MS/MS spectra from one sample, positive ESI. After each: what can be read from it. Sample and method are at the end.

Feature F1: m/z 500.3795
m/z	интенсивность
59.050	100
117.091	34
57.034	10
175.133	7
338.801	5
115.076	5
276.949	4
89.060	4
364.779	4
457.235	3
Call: [M+NH4]+ of C24H50O9: PPG (8), CC(O)COC(C)COC(C)COC(C)COC(C)COC(C)COC(C)COC(C)CO, or an isomer much like it. Elutes at 1546 s.
Fragment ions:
175.133 C9H19O3+
117.091 C6H13O2+
115.076 C6H11O2+
59.050 C3H7O+
57.034 C3H5O+
Structure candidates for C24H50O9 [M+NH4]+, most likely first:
PPG (8), CC(O)COC(C)COC(C)COC(C)COC(C)COC(C)COC(C)COC(C)CO, p=36%
CC(O)COC(C)COC(C)COC(C)COCC(C)OCC(C)OCC(C)OCC(C)O, p=10%
none of these, p=54%

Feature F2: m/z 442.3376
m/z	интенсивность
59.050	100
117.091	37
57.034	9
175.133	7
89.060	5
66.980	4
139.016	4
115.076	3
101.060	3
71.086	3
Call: [M+NH4]+ of C21H44O8: PPG (7), CC(O)COC(C)COC(C)COC(C)COC(C)COC(C)COC(C)CO, or an isomer much like it. Class: Organooxygen compounds. Elutes at 1547 s.
Fragment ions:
175.133 C9H19O3+
117.091 C6H13O2+
89.060 C4H9O2+
59.050 C3H7O+
57.034 C3H5O+
Structure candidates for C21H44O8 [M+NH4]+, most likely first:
PPG (7), CC(O)COC(C)COC(C)COC(C)COC(C)COC(C)COC(C)CO, p=34%
CC(O)COCC(C)OCC(C)OCC(C)OCC(C)OCC(C)OCC(C)O, p=6%
none of these, p=60%

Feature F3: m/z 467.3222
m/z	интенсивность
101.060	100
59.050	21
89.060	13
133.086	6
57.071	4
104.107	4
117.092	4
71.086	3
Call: Ion formula C23H47O9+; adduct and structure open. Elutes at 1550 s.
Fragment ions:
133.086 C6H13O3+
101.060 C5H9O2+
89.060 C4H9O2+
59.050 C3H7O+
57.071 C4H9+

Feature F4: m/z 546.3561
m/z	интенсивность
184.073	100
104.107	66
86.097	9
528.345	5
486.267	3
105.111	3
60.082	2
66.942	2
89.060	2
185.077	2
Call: [M+H]+ of LPC 20:3, C28H52NO7P (rule-based lipid annotation). Elutes at 1550 s.
Fragment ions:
184.073 C5H15NO4P+
104.107 C5H14NO+
86.097 C5H12N+

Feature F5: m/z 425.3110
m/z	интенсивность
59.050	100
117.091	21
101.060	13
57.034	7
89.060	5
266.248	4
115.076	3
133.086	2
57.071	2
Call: Level 2: PPG (7) | C21H44O8 | [M+H]+ | CC(O)COC(C)COC(C)COC(C)COC(C)COC(C)COC(C)CO. Elutes at 1551 s.
Fragment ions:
117.091 C6H13O2+
115.076 C6H11O2+
89.060 C4H9O2+ from *COC(C)CO
59.050 C3H7O+
57.034 C3H5O+

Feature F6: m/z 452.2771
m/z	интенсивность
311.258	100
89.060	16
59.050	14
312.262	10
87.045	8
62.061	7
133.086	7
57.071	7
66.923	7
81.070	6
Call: LPE 16:1, C21H42NO7P, [M+H]+; lysophosphatidylethanolamine by its class-specific fragments. Double-bond position and branching are not determined. Elutes at 1551 s.
Fragment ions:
133.086 C6H13O3+
89.060 C4H9O2+
87.045 C4H7O2+
81.070 C6H9+
62.061 C2H8NO+
59.050 C3H7O+
57.071 C4H9+

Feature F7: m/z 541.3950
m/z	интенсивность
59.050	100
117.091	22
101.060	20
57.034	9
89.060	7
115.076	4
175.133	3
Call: PPG (9), C27H56O10, [M+H]+, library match (level 2). SMILES CC(O)COC(C)COC(C)COC(C)COC(C)COC(C)COC(C)COC(C)COC(C)CO. Elutes at 1551 s.
Fragment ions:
175.133 C9H19O3+
117.091 C6H13O2+
115.076 C6H11O2+
59.050 C3H7O+
57.034 C3H5O+

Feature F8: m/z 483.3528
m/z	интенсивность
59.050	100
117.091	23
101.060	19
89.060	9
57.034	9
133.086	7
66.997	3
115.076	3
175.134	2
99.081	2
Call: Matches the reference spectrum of PPG (8). Formula C24H50O9, ion [M+H]+, structure CC(O)COC(C)COC(C)COC(C)COC(C)COC(C)COC(C)COC(C)CO. Elutes at 1553 s.
Fragment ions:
175.134 C9H19O3+
117.091 C6H13O2+
115.076 C6H11O2+
99.081 C6H11O+
59.050 C3H7O+
57.034 C3H5O+

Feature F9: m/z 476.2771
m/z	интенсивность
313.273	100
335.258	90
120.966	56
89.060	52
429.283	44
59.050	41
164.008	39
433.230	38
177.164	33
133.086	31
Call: Fragments are those of a lysophosphatidylethanolamine. Mass fits LPE 18:3, C23H42NO7P, as [M+H]+. Elutes at 1553 s.
Fragment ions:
177.164 C13H21+
133.086 C6H13O3+
89.060 C4H9O2+
59.050 C3H7O+

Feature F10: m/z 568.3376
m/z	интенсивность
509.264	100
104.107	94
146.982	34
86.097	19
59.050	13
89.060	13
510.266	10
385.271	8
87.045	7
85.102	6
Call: Likely formula C28H52NO7P ([M+Na]+, ion C28H52NNaO7P+). Elutes at 1554 s.
Fragment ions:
509.264 C25H43NaO7P+
146.982 C2H5NaO4P+
104.107 C5H14NO+
87.045 C4H7O2+
86.097 C5H12N+
85.102 C6H13+
59.050 C3H7O+

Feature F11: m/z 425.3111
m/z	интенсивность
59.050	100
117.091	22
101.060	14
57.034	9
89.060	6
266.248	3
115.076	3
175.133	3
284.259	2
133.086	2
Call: Neutral formula C21H44O8 ([M+H]+); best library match PPG (7), SMILES CC(O)COC(C)COC(C)COC(C)COC(C)COC(C)COC(C)CO. Elutes at 1556 s.
Fragment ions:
175.133 C9H19O3+
117.091 C6H13O2+
115.076 C6H11O2+
89.060 C4H9O2+ from *COC(C)CO
59.050 C3H7O+
57.034 C3H5O+

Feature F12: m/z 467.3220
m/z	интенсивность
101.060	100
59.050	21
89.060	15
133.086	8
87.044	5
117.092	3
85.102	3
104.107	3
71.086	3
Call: Ion formula C23H47O9+; adduct and structure open. Elutes at 1556 s.
Fragment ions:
133.086 C6H13O3+
101.060 C5H9O2+
89.060 C4H9O2+
87.044 C4H7O2+
59.050 C3H7O+

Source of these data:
Source: Bathymodiolus gladius
MS platform: Q Exactive
Preparation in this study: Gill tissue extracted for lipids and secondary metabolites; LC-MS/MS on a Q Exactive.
Run details: material: gill tissue
Study: Bathymodiolus comp
Repository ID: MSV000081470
